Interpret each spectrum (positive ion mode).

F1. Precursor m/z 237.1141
large (30-100%):
190.062 [C11H10O3+•] / 191.069 [C11H11O3+ (loss of C2H6O)] / 219.102
medium (5-30%):
115.053 [C9H7+ (loss of C4H10O4)] / 176.046 / 191.106 [C12H15O2+ (loss of CH2O2)] / 220.105 / 237.112 [C13H17O4+ (precursor)]
small (0-5%):
81.069 / 131.049 / 151.073 / 161.059 [C10H9O2+ (loss of C3H8O2)] / 175.039 / 179.064 / 188.085 / 191.126 / 204.195 / 219.280
Interpretation: Likely formula C13H16O4 ([M+H]+, ion C13H17O4+). RT 5.7 min.

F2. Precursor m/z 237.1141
large (30-100%):
91.052 / 144.057 / 147.043 [C9H7O2+ (loss of C4H10O2)] / 160.051 [C10H8O2+•] / 175.038 [C10H7O3+ (loss of C3H10O)] / 176.046 [C10H8O3+•] / 190.062 [C11H10O3+•]
medium (5-30%):
65.038 [C5H5+ (loss of C8H12O4)] / 103.055 / 115.053 [C9H7+ (loss of C4H10O4)] / 131.049 / 133.065 / 143.048 [C10H7O+ (loss of C3H10O3)] / 145.063 [C10H9O+ (loss of C3H8O3)] / 149.907 / 158.072 [C11H10O+•] / 161.058 [C10H9O2+ (loss of C3H8O2)] / 172.051 [C11H8O2+•]
Interpretation: Likely formula C13H16O4 ([M+H]+, ion C13H17O4+). RT 5.7 min.

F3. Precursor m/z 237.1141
large (30-100%):
190.062 / 191.069 [C11H11O3+ (loss of C2H6O)] / 219.101 [C13H15O3+ (loss of H2O)]
medium (5-30%):
133.911 / 147.043 [C9H7O2+ (loss of C4H10O2)] / 159.081 / 173.059 [C11H9O2+ (loss of C2H8O2)]
small (0-5%):
118.927 / 133.064 / 161.058 / 163.078 / 173.187 / 190.174
Interpretation: Likely formula C13H16O4 ([M+H]+, ion C13H17O4+). RT 5.8 min.

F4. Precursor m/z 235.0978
large (30-100%):
157.061 / 185.059 [C12H9O2+ (loss of CH6O2)] / 217.085 [C13H13O3+ (loss of H2O)]
medium (5-30%):
59.050 [C3H7O+ (loss of C10H8O3)] / 67.052 / 107.085 [C8H11+ (loss of C5H4O4)] / 123.041 / 139.051 / 158.072 [C11H10O+•] / 161.058 [C10H9O2+ (loss of C3H6O2)] / 169.067 / 174.067 [C11H10O2+•] / 188.047 / 189.072 / 189.089 [C12H13O2+ (loss of CH2O2)] / 202.063 / 230.858 / 235.094 [C13H15O4+ (precursor)]
Interpretation: Ion formula C13H15O4+; adduct and structure open. RT 5.8 min.
Candidates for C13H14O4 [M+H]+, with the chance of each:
  3-ethenyl-5,8-dimethoxy-3,4-dihydroisochromen-1-one, C=CC1Cc2c(OC)ccc(OC)c2C(=O)O1: 0.13
  5-(3,4-dimethoxyphenyl)penta-2,4-dienoic acid, COc1ccc(C=CC=CC(=O)O)cc1OC: 0.05
  Clearanol C, C=C1OC(=O)c2c(O)cc(OC)c(C)c2C1C: 0.03
  not listed: 0.79

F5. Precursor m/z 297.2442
large (30-100%):
57.069 [C4H9+] / 83.085 [C6H11+]
medium (5-30%):
41.037 / 43.054 [C3H7+] / 55.052 / 67.053 [C5H7+] / 81.069 [C6H9+] / 103.052 / 107.084 [C8H11+ (loss of C10H22O3)] / 109.100 [C8H13+ (loss of C10H20O3)] / 135.116 [C10H15+ (loss of C8H18O3)] / 149.133 / 151.146 / 161.133 / 163.111 [C11H15O+ (loss of C7H18O2)] / 167.070 / 177.126 / 220.213
Interpretation: Ion formula C18H33O3+; adduct and structure open. RT 5.8 min.

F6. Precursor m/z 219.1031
large (30-100%):
135.080 [C9H11O+ (loss of C4H4O2)] / 147.041 / 163.075 [C10H11O2+ (loss of C3H4O)] / 190.065 / 191.070 [C11H11O3+ (loss of C2H4)] / 219.103
medium (5-30%):
118.958 / 128.062 [C10H8+•] / 131.049 [C9H7O+ (loss of C4H8O2)] / 131.085 [C10H11+ (loss of C3H4O3)] / 148.052 / 158.072 / 162.065 / 163.109 / 165.092 / 175.039 [C10H7O3+ (loss of C3H8)] / 191.107 / 203.071
Interpretation: Ion formula C13H15O3+; adduct and structure open. RT 5.9 min.

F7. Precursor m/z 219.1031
large (30-100%):
79.053 [C6H7+ (loss of C7H8O3)] / 91.053 [C7H7+ (loss of C6H8O3)] / 103.053 [C8H7+ (loss of C5H8O3)] / 129.032 [C9H5O+ (loss of C4H10O2)] / 147.044 [C9H7O2+ (loss of C4H8O)] / 161.061
medium (5-30%):
43.016 / 77.038 [C6H5+ (loss of C7H10O3)] / 102.045 / 119.049 [C8H7O+ (loss of C5H8O2)] / 120.056 [C8H8O+•] / 130.039 / 131.047 / 133.063 [C9H9O+ (loss of C4H6O2)] / 135.080 [C9H11O+ (loss of C4H4O2)] / 158.072 [C11H10O+•] / 162.065 / 163.074 [C10H11O2+ (loss of C3H4O)]
Interpretation: Ion formula C13H15O3+; adduct and structure open. RT 5.9 min.

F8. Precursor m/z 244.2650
large (30-100%):
43.054 [C3H7+] / 44.048 [C2H6N+]
medium (5-30%):
40.968 / 57.068 / 90.902
small (0-5%):
57.080
Interpretation: Likely formula C15H33NO ([M+H]+, ion C15H34NO+). RT 5.9 min.
Candidates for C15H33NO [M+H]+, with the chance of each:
  2-(tridecan-2-ylamino)ethanol, CCCCCCCCCCCC(C)NCCO: 0.45
  2-tridecoxyethanamine, CCCCCCCCCCCCCOCCN: 0.05
  not listed: 0.50

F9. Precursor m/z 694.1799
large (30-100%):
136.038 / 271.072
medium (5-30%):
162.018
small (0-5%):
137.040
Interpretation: Not annotated. RT 6.0 min.

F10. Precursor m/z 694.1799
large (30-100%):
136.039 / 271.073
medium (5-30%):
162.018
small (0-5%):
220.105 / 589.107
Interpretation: No confident match or formula. RT 6.0 min.

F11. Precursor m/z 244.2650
large (30-100%):
43.053 [C3H7+] / 44.048 [C2H6N+] / 57.069 [C4H9+ (loss of C11H25NO)]
medium (5-30%):
41.037 [C3H5+] / 45.032 [C2H5O+ (loss of C13H29N)] / 62.059 [C2H8NO+ (loss of C13H26)] / 71.085 [C5H11+ (loss of C10H23NO)] / 146.097
Interpretation: Likely formula C15H33NO ([M+H]+, ion C15H34NO+). RT 6.1 min.
Candidates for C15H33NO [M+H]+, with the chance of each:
  2-(tridecan-2-ylamino)ethanol, CCCCCCCCCCCC(C)NCCO: 0.45
  2-tridecoxyethanamine, CCCCCCCCCCCCCOCCN: 0.05
  not listed: 0.50

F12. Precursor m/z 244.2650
large (30-100%):
41.037 [C3H5+] / 43.053 [C3H7+] / 44.048 [C2H6N+] / 57.069 [C4H9+ (loss of C11H25NO)]
medium (5-30%):
62.059 [C2H8NO+ (loss of C13H26)]
small (0-5%):
55.054 [C4H7+ (loss of C11H27NO)]
Interpretation: Likely formula C15H33NO ([M+H]+, ion C15H34NO+). RT 6.1 min.
Candidates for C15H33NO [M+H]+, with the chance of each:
  2-(tridecan-2-ylamino)ethanol, CCCCCCCCCCCC(C)NCCO: 0.45
  2-tridecoxyethanamine, CCCCCCCCCCCCCOCCN: 0.05
  not listed: 0.50

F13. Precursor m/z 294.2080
large (30-100%):
122.036 [C7H6O2+•] / 137.059 [C8H9O2+ (loss of C9H19NO)]
medium (5-30%):
88.073 / 94.040 [C6H6O+•] / 107.048 [C7H7O+ (loss of C10H21NO2)] / 123.043
small (0-5%):
65.038 [C5H5+] / 71.085 [C5H11+] / 159.926
Interpretation: [M+H]+ of Nonivamide (C17H27NO3); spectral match. CCCCCCCCC(=O)NCc1ccc(O)c(OC)c1 Could also be Nordihydrocapsaicin (COc1cc(CNC(=O)CCCCCC(C)C)ccc1O). Belongs to Benzenoids > Phenols. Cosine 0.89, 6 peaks. RT 6.2 min.

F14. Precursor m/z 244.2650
large (30-100%):
41.037 / 43.053 [C3H7+] / 44.049 [C2H6N+] / 57.068 / 71.085 [C5H11+ (loss of C10H23NO)]
medium (5-30%):
62.060 [C2H8NO+ (loss of C13H26)]
Interpretation: Likely formula C15H33NO ([M+H]+, ion C15H34NO+). RT 6.2 min.
Candidates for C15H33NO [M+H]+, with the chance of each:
  2-(tridecan-2-ylamino)ethanol, CCCCCCCCCCCC(C)NCCO: 0.45
  2-tridecoxyethanamine, CCCCCCCCCCCCCOCCN: 0.05
  not listed: 0.50

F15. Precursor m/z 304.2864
large (30-100%):
43.054 [C3H7+] / 88.074 [C4H10NO+]
medium (5-30%):
41.037 / 45.033 [C2H5O+] / 55.053 / 56.049 [C3H6N+] / 57.068 / 58.064 [C3H8N+] / 60.044 [C2H6NO+] / 71.084 [C5H11+] / 93.071 / 118.085 [C5H12NO2+ (loss of C12H26O)] / 121.060
small (0-5%):
74.059 [C3H8NO+] / 122.066
Interpretation: Ion formula C17H38NO3+; adduct and structure open. Likely class: Organonitrogen compounds. RT 6.3 min.
Candidates, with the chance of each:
  dodecyl-bis(2-hydroxyethyl)-(hydroxymethyl)azanium, CCCCCCCCCCCC[N+](CO)(CCO)CCO as [M]+: 0.18
  N,N-bis(2-hydroxyethyl)tridecan-1-amine oxide, CCCCCCCCCCCCC[N+]([O-])(CCO)CCO as [M+H]+: 0.05
  CCCCCCCCCCCCO[N+](C)(CCO)CCO as [M]+ (in silico): 0.04
  not listed: 0.73

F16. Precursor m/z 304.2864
large (30-100%):
44.048 [C2H6N+] / 60.043 [C2H6NO+] / 88.075 [C4H10NO+]
medium (5-30%):
43.053 [C3H7+] / 55.053 / 56.049 [C3H6N+] / 57.070 [C4H9+] / 71.084 [C5H11+] / 72.078 / 122.038 / 122.069 / 163.034 / 187.022 / 189.054 / 224.237 [C15H30N+ (loss of C2H8O3)] / 238.252 [C16H32N+ (loss of CH6O3)] / 256.265
small (0-5%):
118.085 [C5H12NO2+ (loss of C12H26O)]
Interpretation: Ion formula C17H38NO3+; adduct and structure open. RT 6.3 min.
Candidates, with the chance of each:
  dodecyl-bis(2-hydroxyethyl)-(hydroxymethyl)azanium, CCCCCCCCCCCC[N+](CO)(CCO)CCO as [M]+: 0.18
  N,N-bis(2-hydroxyethyl)tridecan-1-amine oxide, CCCCCCCCCCCCC[N+]([O-])(CCO)CCO as [M+H]+: 0.05
  CCCCCCCCCCCCO[N+](C)(CCO)CCO as [M]+ (in silico): 0.04
  not listed: 0.73

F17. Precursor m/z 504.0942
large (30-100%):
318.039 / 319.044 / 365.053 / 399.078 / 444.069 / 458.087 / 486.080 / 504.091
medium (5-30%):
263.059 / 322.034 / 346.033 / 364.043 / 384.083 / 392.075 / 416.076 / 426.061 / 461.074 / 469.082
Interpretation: Unknown. RT 6.6 min.

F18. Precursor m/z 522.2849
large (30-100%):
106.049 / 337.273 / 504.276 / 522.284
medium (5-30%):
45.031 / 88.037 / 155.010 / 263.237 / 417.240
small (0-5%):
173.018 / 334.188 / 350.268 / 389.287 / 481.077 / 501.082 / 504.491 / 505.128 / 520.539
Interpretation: Unknown. RT 6.6 min.

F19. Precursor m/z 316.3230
large (30-100%):
106.085 / 316.320 [C19H42NO2+ (precursor)]
medium (5-30%):
57.069 [C4H9+] / 71.085 [C5H11+] / 85.100 [C6H13+] / 88.073
small (0-5%):
43.054 / 70.063 / 298.310
Interpretation: Ion formula C19H42NO2+; adduct and structure open. RT 6.6 min.

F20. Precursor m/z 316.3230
large (30-100%):
43.053 [C3H7+] / 57.069 [C4H9+]
medium (5-30%):
41.038 [C3H5+] / 42.033 [C2H4N+] / 44.049 [C2H6N+] / 70.065 [C4H8N+] / 71.085 [C5H11+] / 88.073 / 106.084 / 118.887
small (0-5%):
45.032 [C2H5O+]
Interpretation: Likely formula C19H41NO2 ([M+H]+, ion C19H42NO2+). Likely class: Organonitrogen compounds. RT 6.7 min.
Candidates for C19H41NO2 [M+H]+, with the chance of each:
  2-[2-hydroxyethyl(pentadecyl)amino]ethanol, CCCCCCCCCCCCCCCN(CCO)CCO: 0.44
  2-[2-hydroxyethyl(13-methyltetradecyl)amino]ethanol, CC(C)CCCCCCCCCCCCN(CCO)CCO: 0.04
  not listed: 0.52

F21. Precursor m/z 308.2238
large (30-100%):
137.060 [C8H9O2+ (loss of C10H21NO)]
medium (5-30%):
57.069 [C4H9+] / 58.027 [C2H4NO+] / 79.053 [C6H7+] / 94.041 [C6H6O+•] / 122.035 [C7H6O2+•]
small (0-5%):
41.037 / 77.038 [C6H5+] / 80.973 / 81.069 [C6H9+] / 122.014 / 136.930 / 139.066 / 173.080 / 175.117
Interpretation: Dihydrocapsaicin, C18H29NO3, [M+H]+, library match (level 2). SMILES COc1cc(CNC(=O)CCCCCCC(C)C)ccc1O Could also be n-vanillyldecanamide (CCCCCCCCCC(=O)NCc1ccc(O)c(OC)c1). Class: Benzenoids > Phenols. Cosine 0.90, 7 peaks. RT 6.7 min.

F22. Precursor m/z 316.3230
large (30-100%):
43.053 [C3H7+] / 57.069 [C4H9+] / 70.063
medium (5-30%):
41.037 / 42.032 / 44.048 [C2H6N+] / 45.032 [C2H5O+] / 71.085 [C5H11+] / 88.075 [C4H10NO+] / 106.086 [C4H12NO2+]
small (0-5%):
55.053 / 118.920 / 121.099
Interpretation: Likely formula C19H41NO2 ([M+H]+, ion C19H42NO2+). Likely class: Organonitrogen compounds. RT 6.7 min.
Candidates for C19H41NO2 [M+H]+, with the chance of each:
  2-[2-hydroxyethyl(pentadecyl)amino]ethanol, CCCCCCCCCCCCCCCN(CCO)CCO: 0.44
  2-[2-hydroxyethyl(13-methyltetradecyl)amino]ethanol, CC(C)CCCCCCCCCCCCN(CCO)CCO: 0.04
  not listed: 0.52

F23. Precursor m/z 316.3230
large (30-100%):
43.053 [C3H7+] / 57.069 [C4H9+] / 70.065 [C4H8N+]
medium (5-30%):
41.038 [C3H5+] / 44.049 [C2H6N+] / 45.033 [C2H5O+] / 55.052 / 71.085 [C5H11+] / 72.043 [C3H6NO+] / 84.958 / 88.075 [C4H10NO+] / 106.085 [C4H12NO2+]
small (0-5%):
42.033 / 57.031 / 85.101 [C6H13+] / 102.090 / 107.047 / 136.931
Interpretation: Likely formula C19H41NO2 ([M+H]+, ion C19H42NO2+). Likely class: Organonitrogen compounds. RT 6.7 min.
Candidates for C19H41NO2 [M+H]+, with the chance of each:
  2-[2-hydroxyethyl(pentadecyl)amino]ethanol, CCCCCCCCCCCCCCCN(CCO)CCO: 0.44
  2-[2-hydroxyethyl(13-methyltetradecyl)amino]ethanol, CC(C)CCCCCCCCCCCCN(CCO)CCO: 0.04
  not listed: 0.52

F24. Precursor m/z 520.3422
large (30-100%):
86.096 [C5H12N+] / 184.073 [C12H10NO+]
medium (5-30%):
60.080 [C3H10N+] / 125.000 [C2H6O4P+]
small (0-5%):
81.069 / 104.106
Interpretation: LPC 18:2, C26H50NO7P, [M+H]+; lysophosphatidylcholine by its class-specific fragments. RT 6.8 min.

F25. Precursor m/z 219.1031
large (30-100%):
219.101 [C13H15O3+ (precursor)]
medium (5-30%):
190.062 [C11H10O3+•] / 191.070 [C11H11O3+ (loss of C2H4)]
small (0-5%):
131.085 [C10H11+ (loss of C3H4O3)] / 176.050 / 191.107 / 204.077
Interpretation: Ion formula C13H15O3+; adduct and structure open. RT 6.8 min.

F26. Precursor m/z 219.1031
large (30-100%):
147.043 [C9H7O2+ (loss of C4H8O)] / 161.059 [C10H9O2+ (loss of C3H6O)] / 175.038 [C10H7O3+ (loss of C3H8)]
medium (5-30%):
55.052 / 91.053 [C7H7+ (loss of C6H8O3)] / 101.038 [C8H5+ (loss of C5H10O3)] / 102.046 [C8H6+•] / 107.045 / 114.046 [C9H6+•] / 115.055 / 119.049 [C8H7O+ (loss of C5H8O2)] / 127.053 [C10H7+ (loss of C3H8O3)] / 131.049 [C9H7O+ (loss of C4H8O2)] / 133.063 [C9H9O+ (loss of C4H6O2)] / 146.069 / 160.052 / 176.047 / 190.063
Interpretation: Likely formula C13H14O3 ([M+H]+, ion C13H15O3+). RT 6.8 min.

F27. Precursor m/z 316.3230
large (30-100%):
106.085 / 316.321 [C19H42NO2+ (precursor)]
medium (5-30%):
57.069 [C4H9+] / 70.064 / 71.085 [C5H11+] / 88.075
small (0-5%):
43.053 [C3H7+] / 44.048 / 69.070 / 72.043 / 85.099 / 90.053 / 106.140 / 255.231
Interpretation: Ion formula C19H42NO2+; adduct and structure open. RT 6.8 min.

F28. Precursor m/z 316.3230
large (30-100%):
43.053 [C3H7+] / 44.048 [C2H6N+] / 57.069 [C4H9+] / 70.065 [C4H8N+] / 88.075 [C4H10NO+]
medium (5-30%):
41.037 [C3H5+] / 42.033 [C2H4N+] / 45.033 [C2H5O+] / 71.085 [C5H11+] / 72.043 [C3H6NO+] / 106.085 [C4H12NO2+] / 151.906
small (0-5%):
86.095 / 89.079 / 271.085
Interpretation: Likely formula C19H41NO2 ([M+H]+, ion C19H42NO2+). Likely class: Organonitrogen compounds. RT 6.8 min.
Candidates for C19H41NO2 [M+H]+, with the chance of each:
  2-[2-hydroxyethyl(pentadecyl)amino]ethanol, CCCCCCCCCCCCCCCN(CCO)CCO: 0.44
  2-[2-hydroxyethyl(13-methyltetradecyl)amino]ethanol, CC(C)CCCCCCCCCCCCN(CCO)CCO: 0.04
  not listed: 0.52

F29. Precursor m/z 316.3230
large (30-100%):
106.085 / 316.321 [C19H42NO2+ (precursor)]
medium (5-30%):
57.069 [C4H9+] / 70.064 / 71.085 [C5H11+] / 88.075
small (0-5%):
41.037 / 43.053 [C3H7+] / 44.048 / 58.028 / 85.100 [C6H13+] / 102.089 / 298.308 [C19H40NO+ (loss of H2O)]
Interpretation: Ion formula C19H42NO2+; adduct and structure open. RT 6.8 min.

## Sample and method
Source: Aspergillus parvulus
MS platform: 6545 Q-TOF LC/MS
Medium: potato dextrose agar
Strain: IBT 22039
Setting: agar plate screening
Data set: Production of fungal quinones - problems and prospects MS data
